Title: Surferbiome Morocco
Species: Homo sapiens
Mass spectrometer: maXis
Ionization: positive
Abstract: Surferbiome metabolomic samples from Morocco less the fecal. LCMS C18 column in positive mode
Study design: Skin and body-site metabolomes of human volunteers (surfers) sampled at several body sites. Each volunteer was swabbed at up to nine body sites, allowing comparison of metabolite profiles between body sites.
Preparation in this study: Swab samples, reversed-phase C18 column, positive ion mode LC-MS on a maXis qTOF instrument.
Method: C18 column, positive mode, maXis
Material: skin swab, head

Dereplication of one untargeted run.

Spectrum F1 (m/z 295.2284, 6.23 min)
107.087:6[C8H11+] 119.088:6 125.098:8[C8H13O+] 135.120:6 151.114:15[C10H15O+] 161.134:10[C12H17+] 231.208:7 241.196:8[C18H25+ (loss of 3 H2O)] 249.220:6 259.209:11[C18H27O+ (loss of 2 H2O)] 277.218:100[C18H29O2+ (loss of H2O)] 278.220:18 279.233:8 295.226:8[precursor]
ID: Likely formula C18H30O3 ([M+H]+, ion C18H31O3+).

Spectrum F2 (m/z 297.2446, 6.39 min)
95.087:9[C7H11+] 109.102:8[C8H13+] 123.118:7[C9H15+] 141.128:5[C9H17O+] 169.124:14[C10H17O2+] 169.160:10[C11H21O+] 183.140:100[C11H19O2+] 184.143:9 251.239:37[C17H31O+ (loss of CH2O2)] 252.243:7 261.224:4 279.234:51[C18H31O2+ (loss of H2O)] 280.237:8 297.245:14[precursor]
ID: Ion formula C18H33O3+; adduct and structure open.

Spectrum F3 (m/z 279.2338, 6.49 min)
93.072:21[C7H9+] 95.086:32[C7H11+] 107.086:23[C8H11+] 121.101:30[C9H13+] 123.120:30 135.119:19[C10H15+] 149.136:25 153.128:24[C10H17O+] 167.145:35[C11H19O+] 233.229:100[C17H29+ (loss of CH2O2)] 234.230:31 243.212:39[C18H27+ (loss of 2 H2O)] 261.220:45 279.234:54[precursor]
ID: Ion formula C18H31O2+; adduct and structure open.

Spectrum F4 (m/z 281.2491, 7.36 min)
97.104:62[C7H13+] 105.071:30[C8H9+] 111.116:53[C8H15+] 125.134:29[C9H17+] 147.117:23[C11H15+] 151.114:23[C10H15O+] 163.152:24 165.130:33[C11H17O+] 175.150:24 193.159:34[C13H21O+ (loss of C5H12O)] 245.227:33[C18H29+ (loss of 2 H2O)] 263.236:100[C18H31O+ (loss of H2O)] 264.242:24 281.248:39[precursor]
ID: Ion formula C18H33O2+; adduct and structure open. Class: Fatty Acyls.

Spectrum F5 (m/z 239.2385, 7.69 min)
81.071:25[C6H9+] 83.087:23[C6H11+] 85.067:15[C5H9O+] 85.103:34[C6H13+] 95.086:100[C7H11+] 99.118:18[C7H15+] 100.124:14 109.103:50[C8H13+] 123.117:28[C9H15+] 125.131:25 126.139:15 163.073:24 221.226:14[C16H29+ (loss of H2O)] 239.236:22
ID: Ion formula C16H31O+; adduct and structure open. Class: Fatty Acyls.

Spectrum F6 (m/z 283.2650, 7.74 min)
95.085:22[C7H11+] 97.102:24[C7H13+] 123.118:26[C9H15+] 125.100:23 139.113:33[C9H15O+] 167.145:23[C11H19O+] 171.140:22[C10H19O2+] 177.166:29 181.161:22[C12H21O+] 195.178:21 213.186:20[C13H25O2+ (loss of C5H10)] 247.243:77[C18H31+ (loss of 2 H2O)] 265.255:100[C18H33O+ (loss of H2O)] 283.266:51[precursor]
ID: Ion formula C18H35O2+; adduct and structure open.

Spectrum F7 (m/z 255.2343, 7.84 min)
83.090:21 93.073:24 95.085:35[C7H11+] 97.103:27[C7H13+] 109.099:38 110.110:26 121.102:66[C9H13+] 137.132:25[C10H17+] 149.065:21 191.180:62[C14H23+ (loss of C2H8O2)] 195.181:23 199.173:24[C12H23O2+ (loss of C4H8)] 209.190:79[C14H25O+ (loss of C2H6O)] 255.233:100[precursor]
ID: Ion formula C16H31O2+; adduct and structure open.

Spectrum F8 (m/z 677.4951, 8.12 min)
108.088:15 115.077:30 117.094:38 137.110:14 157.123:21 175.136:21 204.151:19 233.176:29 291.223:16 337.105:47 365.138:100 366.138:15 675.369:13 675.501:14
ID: No annotation.

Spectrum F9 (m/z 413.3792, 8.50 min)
111.119:12[C8H15+] 159.119:33[C12H15+] 161.134:17[C12H17+] 171.117:11[C13H15+] 173.134:16[C13H17+] 177.130:18[C12H17O+] 185.136:10[C14H17+] 187.149:13[C14H19+] 201.166:9[C15H21+] 213.167:10[C16H21+] 255.211:10[C19H27+] 395.369:55[C29H47+ (loss of H2O)] 396.372:32 413.379:100[precursor]
ID: Ion formula C29H49O+; adduct and structure open. Class: Steroids and steroid derivatives.
